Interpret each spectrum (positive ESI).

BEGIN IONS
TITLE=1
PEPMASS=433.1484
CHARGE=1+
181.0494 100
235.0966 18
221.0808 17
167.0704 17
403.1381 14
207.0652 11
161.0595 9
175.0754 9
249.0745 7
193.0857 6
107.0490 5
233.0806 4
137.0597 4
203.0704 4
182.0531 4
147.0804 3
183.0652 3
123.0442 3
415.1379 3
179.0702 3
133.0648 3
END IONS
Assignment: Ion C22H25O9+, likely [M+H]+ of C22H24O9; structure open. Eluted at 221 s.
Annotated peaks: 107.0490 C7H7O+ | 137.0597 C8H9O2+ | 161.0595 C10H9O2+ | 167.0704 C9H11O3+ | 175.0754 C11H11O2+ | 181.0494 C9H9O4+ | 193.0857 C11H13O3+ | 207.0652 C11H11O4+ | 221.0808 C12H13O4+ | 233.0806 C13H13O4+ | 235.0966 C13H15O4+ (loss of C9H10O5) | 403.1381 C21H23O8+ (loss of CH2O)

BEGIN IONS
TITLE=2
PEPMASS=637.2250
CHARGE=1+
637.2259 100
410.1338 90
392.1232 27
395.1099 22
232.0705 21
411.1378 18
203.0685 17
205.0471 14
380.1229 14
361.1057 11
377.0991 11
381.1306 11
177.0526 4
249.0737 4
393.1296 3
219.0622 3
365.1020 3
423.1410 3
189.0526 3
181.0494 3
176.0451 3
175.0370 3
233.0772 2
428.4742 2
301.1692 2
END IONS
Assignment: Ion C32H38NaO12+, likely [M+Na]+ of C32H38O12; structure open. Eluted at 225 s.
Annotated peaks: 177.0526 C8H10NaO3+ | 203.0685 C10H12NaO3+ | 205.0471 C9H10NaO4+ | 232.0705 C11H13NaO4+• | 249.0737 C11H14NaO5+ | 377.0991 C20H18NaO6+ | 380.1229 C20H21NaO6+• | 381.1306 C20H22NaO6+ | 392.1232 C21H21NaO6+• | 395.1099 C20H20NaO7+ | 410.1338 C21H23NaO7+• | 637.2259 precursor
Chance of each structure for C32H38O12 [M+Na]+: COc1cc(C(O)C(CO)Oc2c(OC)cc(C3Oc4c(OC)cc(C=CCO)cc4C3CO)cc2OC)cc(OC)c1O (in silico) 0.19 | none of these 0.81

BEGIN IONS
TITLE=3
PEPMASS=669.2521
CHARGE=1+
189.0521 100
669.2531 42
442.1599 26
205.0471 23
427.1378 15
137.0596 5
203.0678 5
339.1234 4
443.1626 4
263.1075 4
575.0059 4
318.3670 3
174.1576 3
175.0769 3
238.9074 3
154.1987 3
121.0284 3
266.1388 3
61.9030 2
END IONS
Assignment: Ion C33H42NaO13+, likely [M+Na]+ of C33H42O13; structure open. Class: Furanoid lignans. Eluted at 222 s.
Annotated peaks: 137.0596 C8H9O2+ | 189.0521 C9H10NaO3+ | 203.0678 C10H12NaO3+ | 205.0471 C9H10NaO4+ | 339.1234 C20H19O5+ | 442.1599 C22H27NaO8+• | 669.2531 precursor
Chance of each structure for C33H42O13 [M+Na]+: COc1cc(CC2COC(c3cc(OC)c(OC(CO)C(O)c4cc(OC)c(O)c(OC)c4)c(OC)c3)C2CO)cc(OC)c1O (in silico) 0.13 | none of these 0.87

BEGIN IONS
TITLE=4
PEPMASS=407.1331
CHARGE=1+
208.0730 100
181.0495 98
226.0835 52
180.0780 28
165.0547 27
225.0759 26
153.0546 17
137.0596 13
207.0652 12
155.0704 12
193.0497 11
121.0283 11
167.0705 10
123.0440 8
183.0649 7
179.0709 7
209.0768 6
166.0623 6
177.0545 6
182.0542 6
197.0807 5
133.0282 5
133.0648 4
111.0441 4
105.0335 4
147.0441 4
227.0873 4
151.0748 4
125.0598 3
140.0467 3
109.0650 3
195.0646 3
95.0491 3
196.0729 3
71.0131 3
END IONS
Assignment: Ion C20H23O9+, likely [M+H]+ of C20H22O9; structure open. Eluted at 220 s.
Annotated peaks: 121.0283 C7H5O2+ | 123.0440 C7H7O2+ | 133.0282 C8H5O2+ | 133.0648 C9H9O+ | 137.0596 C8H9O2+ | 153.0546 C8H9O3+ | 155.0704 C8H11O3+ | 165.0547 C9H9O3+ | 167.0705 C9H11O3+ | 177.0545 C10H9O3+ | 179.0709 C10H11O3+ | 180.0780 C10H12O3+• | 181.0495 C9H9O4+ | 183.0649 C9H11O4+ | 193.0497 C10H9O4+ | 197.0807 C10H13O4+ | 207.0652 C11H11O4+ | 208.0730 C11H12O4+• | 225.0759 C11H13O5+ (loss of C9H10O4) | 226.0835 C11H14O5+•
Chance of each structure for C20H22O9 [M+H]+: COc1cc(C(=O)C(CO)Oc2c(OC)cc(C=O)cc2OC)cc(OC)c1O (in silico) 0.13 | none of these 0.87

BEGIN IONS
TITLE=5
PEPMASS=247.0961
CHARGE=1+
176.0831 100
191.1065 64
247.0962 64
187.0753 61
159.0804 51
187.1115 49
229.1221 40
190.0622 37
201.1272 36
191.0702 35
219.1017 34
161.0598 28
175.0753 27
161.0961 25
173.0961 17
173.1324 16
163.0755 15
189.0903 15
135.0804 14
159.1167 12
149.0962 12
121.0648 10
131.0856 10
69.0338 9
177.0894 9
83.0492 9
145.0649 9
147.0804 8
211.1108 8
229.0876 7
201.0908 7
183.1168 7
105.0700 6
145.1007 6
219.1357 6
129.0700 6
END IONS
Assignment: Ion formula C14H15O4+; adduct and structure open. Eluted at 220 s.
Annotated peaks: 69.0338 C4H5O+ (loss of C10H10O3) | 83.0492 C5H7O+ (loss of C9H8O3) | 105.0700 C8H9+ (loss of C6H6O4) | 121.0648 C8H9O+ (loss of C6H6O3) | 129.0700 C10H9+ (loss of C4H6O4) | 131.0856 C10H11+ (loss of C4H4O4) | 135.0804 C9H11O+ (loss of C5H4O3) | 145.0649 C10H9O+ (loss of C4H6O3) | 145.1007 C11H13+ (loss of C3H2O4) | 147.0804 C10H11O+ (loss of C4H4O3) | 149.0962 C10H13O+ (loss of C4H2O3) | 159.0804 C11H11O+ (loss of C3H4O3) | 159.1167 C12H15+ (loss of C2O4) | 161.0598 C10H9O2+ (loss of C4H6O2) | 161.0961 C11H13O+ (loss of C3H2O3) | 163.0755 C10H11O2+ (loss of C4H4O2) | 173.0961 C12H13O+ (loss of C2H2O3) | 175.0753 C11H11O2+ (loss of C3H4O2) | 176.0831 C11H12O2+• | 187.0753 C12H11O2+ (loss of C2H4O2) | 189.0903 C12H13O2+ (loss of C2H2O2) | 190.0622 C11H10O3+• | 191.0702 C11H11O3+ (loss of C3H4O) | 191.1065 C12H15O2+ (loss of C2O2) | 201.0908 C13H13O2+ (loss of CH2O2) | 219.1017 C13H15O3+ (loss of CO) | 247.0962 precursor

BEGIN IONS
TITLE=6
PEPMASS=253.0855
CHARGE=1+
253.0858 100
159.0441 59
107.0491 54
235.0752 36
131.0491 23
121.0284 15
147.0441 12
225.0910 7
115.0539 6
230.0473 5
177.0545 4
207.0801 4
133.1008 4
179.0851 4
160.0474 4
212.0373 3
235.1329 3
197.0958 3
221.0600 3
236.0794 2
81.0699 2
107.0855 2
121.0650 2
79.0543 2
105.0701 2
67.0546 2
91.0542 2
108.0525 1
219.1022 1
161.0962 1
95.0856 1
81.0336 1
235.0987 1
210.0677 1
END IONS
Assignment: Ion C16H13O3+, likely [M+H]+ of C16H12O3; structure open. Eluted at 216 s.
Annotated peaks: 107.0491 C7H7O+ (loss of C9H6O2) | 115.0539 C9H7+ (loss of C7H6O3) | 121.0284 C7H5O2+ (loss of C9H8O) | 131.0491 C9H7O+ (loss of C7H6O2) | 147.0441 C9H7O2+ (loss of C7H6O) | 159.0441 C10H7O2+ (loss of C6H6O) | 177.0545 C10H9O3+ (loss of C6H4) | 179.0851 C14H11+ (loss of C2H2O3) | 197.0958 C14H13O+ (loss of C2O2) | 207.0801 C15H11O+ (loss of CH2O2) | 221.0600 C15H9O2+ (loss of CH4O) | 225.0910 C15H13O2+ (loss of CO) | 235.0752 C16H11O2+ (loss of H2O) | 253.0858 precursor
Chance of each structure for C16H12O3 [M+H]+: 3-[(4-hydroxyphenyl)methylidene]chromen-4-one, O=C1C(=Cc2ccc(O)cc2)COc2ccccc21 0.10 | none of these 0.90

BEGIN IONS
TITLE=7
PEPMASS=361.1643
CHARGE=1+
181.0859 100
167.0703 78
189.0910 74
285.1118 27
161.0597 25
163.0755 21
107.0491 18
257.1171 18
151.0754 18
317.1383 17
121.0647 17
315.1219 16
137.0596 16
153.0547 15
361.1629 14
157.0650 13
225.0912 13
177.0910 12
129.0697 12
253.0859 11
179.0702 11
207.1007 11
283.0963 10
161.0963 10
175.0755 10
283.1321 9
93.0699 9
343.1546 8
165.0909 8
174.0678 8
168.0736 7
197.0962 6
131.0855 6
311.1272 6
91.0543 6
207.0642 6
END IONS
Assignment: Ion formula C20H25O6+; adduct and structure open. Eluted at 214 s.
Annotated peaks: 91.0543 C7H7+ | 93.0699 C7H9+ | 107.0491 C7H7O+ | 121.0647 C8H9O+ | 129.0697 C10H9+ | 131.0855 C10H11+ | 137.0596 C8H9O2+ | 151.0754 C9H11O2+ | 153.0547 C8H9O3+ | 157.0650 C11H9O+ | 161.0597 C10H9O2+ | 161.0963 C11H13O+ | 163.0755 C10H11O2+ (loss of C10H14O4) | 165.0909 C10H13O2+ (loss of C10H12O4) | 167.0703 C9H11O3+ (loss of C11H14O3) | 175.0755 C11H11O2+ (loss of C9H14O4) | 177.0910 C11H13O2+ (loss of C9H12O4) | 179.0702 C10H11O3+ (loss of C10H14O3) | 181.0859 C10H13O3+ (loss of C10H12O3) | 189.0910 C12H13O2+ (loss of C8H12O4) | 197.0962 C14H13O+ (loss of C6H12O5) | 207.0642 C11H11O4+ (loss of C9H14O2) | 207.1007 C12H15O3+ (loss of C8H10O3) | 225.0912 C15H13O2+ (loss of C5H12O4) | 257.1171 C16H17O3+ (loss of C4H8O3) | 283.0963 C17H15O4+ (loss of C3H10O2) | 283.1321 C18H19O3+ (loss of C2H6O3) | 285.1118 C17H17O4+ (loss of C3H8O2) | 311.1272 C19H19O4+ (loss of CH6O2) | 315.1219 C18H19O5+ (loss of C2H6O) | 317.1383 C18H21O5+ (loss of C2H4O) | 343.1546 C20H23O5+ (loss of H2O) | 361.1629 precursor

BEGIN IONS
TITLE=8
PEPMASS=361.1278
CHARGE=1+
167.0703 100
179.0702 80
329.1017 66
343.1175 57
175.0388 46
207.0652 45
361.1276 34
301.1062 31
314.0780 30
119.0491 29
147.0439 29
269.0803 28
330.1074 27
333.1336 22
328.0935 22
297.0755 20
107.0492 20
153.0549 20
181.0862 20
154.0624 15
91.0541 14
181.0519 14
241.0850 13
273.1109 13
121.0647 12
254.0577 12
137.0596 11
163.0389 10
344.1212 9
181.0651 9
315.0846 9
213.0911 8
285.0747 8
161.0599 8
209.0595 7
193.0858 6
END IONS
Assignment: Ion formula C19H21O7+; adduct and structure open. Eluted at 223 s.
Annotated peaks: 91.0541 C7H7+ | 107.0492 C7H7O+ | 119.0491 C8H7O+ | 121.0647 C8H9O+ | 137.0596 C8H9O2+ | 147.0439 C9H7O2+ | 153.0549 C8H9O3+ | 154.0624 C8H10O3+• | 161.0599 C10H9O2+ | 163.0389 C9H7O3+ (loss of C10H14O4) | 167.0703 C9H11O3+ (loss of C10H10O4) | 175.0388 C10H7O3+ (loss of C9H14O4) | 179.0702 C10H11O3+ (loss of C9H10O4) | 181.0651 C13H9O+ (loss of C6H12O6) | 181.0862 C10H13O3+ (loss of C9H8O4) | 193.0858 C11H13O3+ (loss of C8H8O4) | 207.0652 C11H11O4+ (loss of C8H10O3) | 209.0595 C14H9O2+ (loss of C5H12O5) | 213.0911 C14H13O2+ (loss of C5H8O5) | 241.0850 C15H13O3+ (loss of C4H8O4) | 254.0577 C15H10O4+• | 269.0803 C16H13O4+ (loss of C3H8O3) | 285.0747 C16H13O5+ (loss of C3H8O2) | 297.0755 C17H13O5+ (loss of C2H8O2) | 301.1062 C17H17O5+ (loss of C2H4O2) | 314.0780 C17H14O6+• | 328.0935 C18H16O6+• | 329.1017 C18H17O6+ (loss of CH4O) | 333.1336 C18H21O6+ (loss of CO) | 343.1175 C19H19O6+ (loss of H2O) | 361.1276 precursor

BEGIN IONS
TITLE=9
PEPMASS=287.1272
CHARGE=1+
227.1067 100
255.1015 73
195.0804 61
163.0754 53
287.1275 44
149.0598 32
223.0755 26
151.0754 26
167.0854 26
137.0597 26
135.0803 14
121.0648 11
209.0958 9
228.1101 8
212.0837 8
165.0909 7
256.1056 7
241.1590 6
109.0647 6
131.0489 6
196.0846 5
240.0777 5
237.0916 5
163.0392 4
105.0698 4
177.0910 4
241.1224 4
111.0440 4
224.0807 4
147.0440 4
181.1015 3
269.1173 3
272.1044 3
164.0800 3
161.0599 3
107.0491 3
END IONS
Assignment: Ion C17H19O4+, likely [M+H]+ of C17H18O4; structure open. Class: Stilbenes. Eluted at 214 s.
Annotated peaks: 109.0647 C7H9O+ (loss of C10H10O3) | 121.0648 C8H9O+ (loss of C9H10O3) | 131.0489 C9H7O+ (loss of C8H12O3) | 135.0803 C9H11O+ (loss of C8H8O3) | 137.0597 C8H9O2+ (loss of C9H10O2) | 149.0598 C9H9O2+ (loss of C8H10O2) | 151.0754 C9H11O2+ (loss of C8H8O2) | 163.0392 C9H7O3+ (loss of C8H12O) | 163.0754 C10H11O2+ (loss of C7H8O2) | 165.0909 C10H13O2+ (loss of C7H6O2) | 167.0854 C13H11+ (loss of C4H8O4) | 195.0804 C14H11O+ (loss of C3H8O3) | 209.0958 C15H13O+ (loss of C2H6O3) | 223.0755 C15H11O2+ (loss of C2H8O2) | 227.1067 C15H15O2+ (loss of C2H4O2) | 237.0916 C16H13O2+ (loss of CH6O2) | 255.1015 C16H15O3+ (loss of CH4O) | 287.1275 precursor

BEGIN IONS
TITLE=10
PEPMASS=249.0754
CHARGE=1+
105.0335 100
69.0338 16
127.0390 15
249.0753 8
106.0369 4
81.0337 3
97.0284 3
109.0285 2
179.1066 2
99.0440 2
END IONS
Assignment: Ion formula C13H13O5+; adduct and structure open. Eluted at 218 s.
Annotated peaks: 69.0338 C4H5O+ (loss of C9H8O4) | 105.0335 C7H5O+ (loss of C6H8O4) | 127.0390 C6H7O3+ (loss of C7H6O2) | 249.0753 precursor
Chance of each structure: O=C(OC1C2OCC(O2)C2OC21)c1ccccc1 as [M+H]+ 0.08 | O=C(OC1COC2C(=O)COC12)c1ccccc1 as [M+H]+ 0.08 | O=C(OC1C(O)C2COC(O2)C1O)c1ccccc1 as [M+H-H2O]+ 0.05 | O=C(OC1C2COC(O2)C2OC12)c1ccccc1 as [M+H]+ (in silico) 0.03 | none of these 0.76

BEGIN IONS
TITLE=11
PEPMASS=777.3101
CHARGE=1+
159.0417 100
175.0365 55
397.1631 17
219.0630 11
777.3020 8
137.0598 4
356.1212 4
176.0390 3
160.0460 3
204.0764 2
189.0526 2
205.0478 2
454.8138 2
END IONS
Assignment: No confident match or formula. Eluted at 214 s.

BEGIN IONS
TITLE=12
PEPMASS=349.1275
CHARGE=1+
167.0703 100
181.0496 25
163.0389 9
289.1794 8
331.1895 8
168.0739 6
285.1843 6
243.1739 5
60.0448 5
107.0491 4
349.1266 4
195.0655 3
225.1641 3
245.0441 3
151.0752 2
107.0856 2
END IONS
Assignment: Ion C18H21O7+, likely [M+H]+ of C18H20O7; structure open. Eluted at 224 s.
Annotated peaks: 163.0389 C9H7O3+ (loss of C9H14O4) | 167.0703 C9H11O3+ (loss of C9H10O4) | 181.0496 C9H9O4+ (loss of C9H12O3) | 349.1266 precursor
Chance of each structure for C18H20O7 [M+H]+: 1,2-bis(4-hydroxy-3,5-dimethoxyphenyl)ethanone, COc1cc(CC(=O)c2cc(OC)c(O)c(OC)c2)cc(OC)c1O 0.35 | COc1cc(OC)c2c(c1)OC(c1cc(O)c(O)c(OC)c1)C(O)C2 0.06 | Machaerol C, COc1ccc(C2COc3c(cc(O)c(OC)c3O)C2)c(O)c1OC 0.04 | none of these 0.55

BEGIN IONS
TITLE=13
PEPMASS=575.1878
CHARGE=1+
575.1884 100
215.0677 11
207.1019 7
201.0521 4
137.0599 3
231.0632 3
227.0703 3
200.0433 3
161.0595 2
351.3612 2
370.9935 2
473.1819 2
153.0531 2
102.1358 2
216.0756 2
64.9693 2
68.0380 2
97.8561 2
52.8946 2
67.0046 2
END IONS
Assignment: Not annotated. Eluted at 223 s.

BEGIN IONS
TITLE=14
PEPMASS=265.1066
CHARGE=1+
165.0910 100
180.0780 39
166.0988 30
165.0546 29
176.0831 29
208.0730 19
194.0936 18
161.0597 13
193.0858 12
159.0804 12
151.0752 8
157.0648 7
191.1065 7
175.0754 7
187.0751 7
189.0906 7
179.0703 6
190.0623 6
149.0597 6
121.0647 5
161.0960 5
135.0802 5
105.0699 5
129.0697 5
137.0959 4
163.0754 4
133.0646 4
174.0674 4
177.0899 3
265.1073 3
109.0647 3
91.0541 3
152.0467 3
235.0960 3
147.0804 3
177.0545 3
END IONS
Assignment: Ion formula C14H17O5+; adduct and structure open. Eluted at 220 s.
Annotated peaks: 105.0699 C8H9+ (loss of C6H8O5) | 121.0647 C8H9O+ (loss of C6H8O4) | 129.0697 C10H9+ (loss of C4H8O5) | 135.0802 C9H11O+ (loss of C5H6O4) | 137.0959 C9H13O+ (loss of C5H4O4) | 149.0597 C9H9O2+ (loss of C5H8O3) | 151.0752 C9H11O2+ (loss of C5H6O3) | 157.0648 C11H9O+ (loss of C3H8O4) | 159.0804 C11H11O+ (loss of C3H6O4) | 161.0597 C10H9O2+ (loss of C4H8O3) | 161.0960 C11H13O+ (loss of C3H4O4) | 163.0754 C10H11O2+ (loss of C4H6O3) | 165.0546 C9H9O3+ (loss of C5H8O2) | 165.0910 C10H13O2+ (loss of C4H4O3) | 166.0988 C10H14O2+• | 175.0754 C11H11O2+ (loss of C3H6O3) | 176.0831 C11H12O2+• | 179.0703 C10H11O3+ (loss of C4H6O2) | 180.0780 C10H12O3+• | 187.0751 C12H11O2+ (loss of C2H6O3) | 189.0906 C12H13O2+ (loss of C2H4O3) | 191.1065 C12H15O2+ (loss of C2H2O3) | 193.0858 C11H13O3+ (loss of C3H4O2) | 194.0936 C11H14O3+• | 208.0730 C11H12O4+• | 265.1073 precursor

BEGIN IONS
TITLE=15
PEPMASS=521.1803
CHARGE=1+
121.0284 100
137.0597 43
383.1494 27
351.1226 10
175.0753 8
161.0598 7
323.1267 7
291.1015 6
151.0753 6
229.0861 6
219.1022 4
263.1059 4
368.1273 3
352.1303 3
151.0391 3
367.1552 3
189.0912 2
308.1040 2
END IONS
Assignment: Ion formula C29H29O9+; adduct and structure open. Eluted at 213 s.
Annotated peaks: 121.0284 C7H5O2+ | 137.0597 C8H9O2+ | 151.0753 C9H11O2+ | 161.0598 C10H9O2+ | 175.0753 C11H11O2+ | 229.0861 C14H13O3+ | 291.1015 C19H15O3+ | 323.1267 C20H19O4+ (loss of C9H10O5) | 351.1226 C21H19O5+ (loss of C8H10O4) | 383.1494 C22H23O6+ (loss of C7H6O3)

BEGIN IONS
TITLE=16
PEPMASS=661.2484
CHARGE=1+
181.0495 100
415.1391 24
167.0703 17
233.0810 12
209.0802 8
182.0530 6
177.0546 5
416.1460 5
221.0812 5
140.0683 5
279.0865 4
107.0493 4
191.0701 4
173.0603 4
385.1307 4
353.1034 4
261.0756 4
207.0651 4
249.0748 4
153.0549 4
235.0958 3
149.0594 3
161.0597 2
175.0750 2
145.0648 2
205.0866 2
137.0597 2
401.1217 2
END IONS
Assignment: Ion C33H41O14+, likely [M+H]+ of C33H40O14; structure open. Class: Furanoid lignans. Eluted at 225 s.
Annotated peaks: 107.0493 C7H7O+ | 167.0703 C9H11O3+ | 177.0546 C10H9O3+ | 181.0495 C9H9O4+ | 191.0701 C11H11O3+ | 209.0802 C11H13O4+ | 221.0812 C12H13O4+ | 233.0810 C13H13O4+ | 279.0865 C14H15O6+ | 415.1391 C22H23O8+

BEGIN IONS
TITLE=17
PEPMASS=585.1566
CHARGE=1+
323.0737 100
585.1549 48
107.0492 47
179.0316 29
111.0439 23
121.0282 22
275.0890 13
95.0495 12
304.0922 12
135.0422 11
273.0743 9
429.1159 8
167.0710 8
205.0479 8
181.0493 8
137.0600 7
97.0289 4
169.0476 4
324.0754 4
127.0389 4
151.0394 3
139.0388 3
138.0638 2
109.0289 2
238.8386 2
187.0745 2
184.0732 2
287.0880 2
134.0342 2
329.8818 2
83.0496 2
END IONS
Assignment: Ion C27H30NaO13+, likely [M+Na]+ of C27H30O13; structure open. Eluted at 218 s.
Annotated peaks: 95.0495 C6H7O+ | 97.0289 C5H5O2+ | 107.0492 C7H7O+ | 111.0439 C6H7O2+ | 121.0282 C7H5O2+ | 135.0422 C6H8NaO2+ | 137.0600 C8H9O2+ | 167.0710 C9H11O3+ | 179.0316 C7H8NaO4+ | 181.0493 C9H9O4+ | 205.0479 C9H10NaO4+ | 275.0890 C13H16NaO5+ | 304.0922 C14H17NaO6+• | 323.0737 C13H16NaO8+ | 429.1159 C20H22NaO9+ (loss of C7H8O4) | 585.1549 precursor

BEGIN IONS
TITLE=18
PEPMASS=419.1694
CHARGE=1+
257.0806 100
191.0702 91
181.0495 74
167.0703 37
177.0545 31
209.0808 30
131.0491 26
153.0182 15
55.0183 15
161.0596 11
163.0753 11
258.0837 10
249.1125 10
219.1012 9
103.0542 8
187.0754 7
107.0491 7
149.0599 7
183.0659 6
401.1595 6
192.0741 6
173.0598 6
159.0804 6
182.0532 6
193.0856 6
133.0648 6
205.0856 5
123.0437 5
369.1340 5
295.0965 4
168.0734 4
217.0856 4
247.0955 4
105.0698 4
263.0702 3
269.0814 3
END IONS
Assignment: Ion formula C22H27O8+; adduct and structure open. Eluted at 221 s.
Annotated peaks: 55.0183 C3H3O+ | 103.0542 C8H7+ | 107.0491 C7H7O+ | 123.0437 C7H7O2+ | 131.0491 C9H7O+ | 133.0648 C9H9O+ | 149.0599 C9H9O2+ | 153.0182 C7H5O4+ | 159.0804 C11H11O+ | 161.0596 C10H9O2+ | 163.0753 C10H11O2+ | 167.0703 C9H11O3+ | 173.0598 C11H9O2+ | 177.0545 C10H9O3+ | 181.0495 C9H9O4+ | 183.0659 C9H11O4+ | 187.0754 C12H11O2+ | 191.0702 C11H11O3+ | 193.0856 C11H13O3+ | 205.0856 C12H13O3+ | 209.0808 C11H13O4+ | 217.0856 C13H13O3+ | 219.1012 C13H15O3+ | 249.1125 C14H17O4+ (loss of C8H10O4) | 257.0806 C15H13O4+ (loss of C7H14O4) | 369.1340 C21H21O6+ (loss of CH6O2) | 401.1595 C22H25O7+ (loss of H2O)
Chance of each structure: syringaresinol, COc1cc(C2OCC3C(c4cc(OC)c(O)c(OC)c4)OCC23)cc(OC)c1O as [M+H]+ 0.15 | COc1cc(C2OC(c3cc(OC)c(O)c(OC)c3)C(CO)C2CO)cc(OC)c1O as [M+H-H2O]+ 0.05 | none of these 0.80

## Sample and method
MS platform: Q Exactive
Preparation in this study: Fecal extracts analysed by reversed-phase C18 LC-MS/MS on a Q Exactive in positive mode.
Run type: medium control
Title: ONR Primary - Rat - fecal
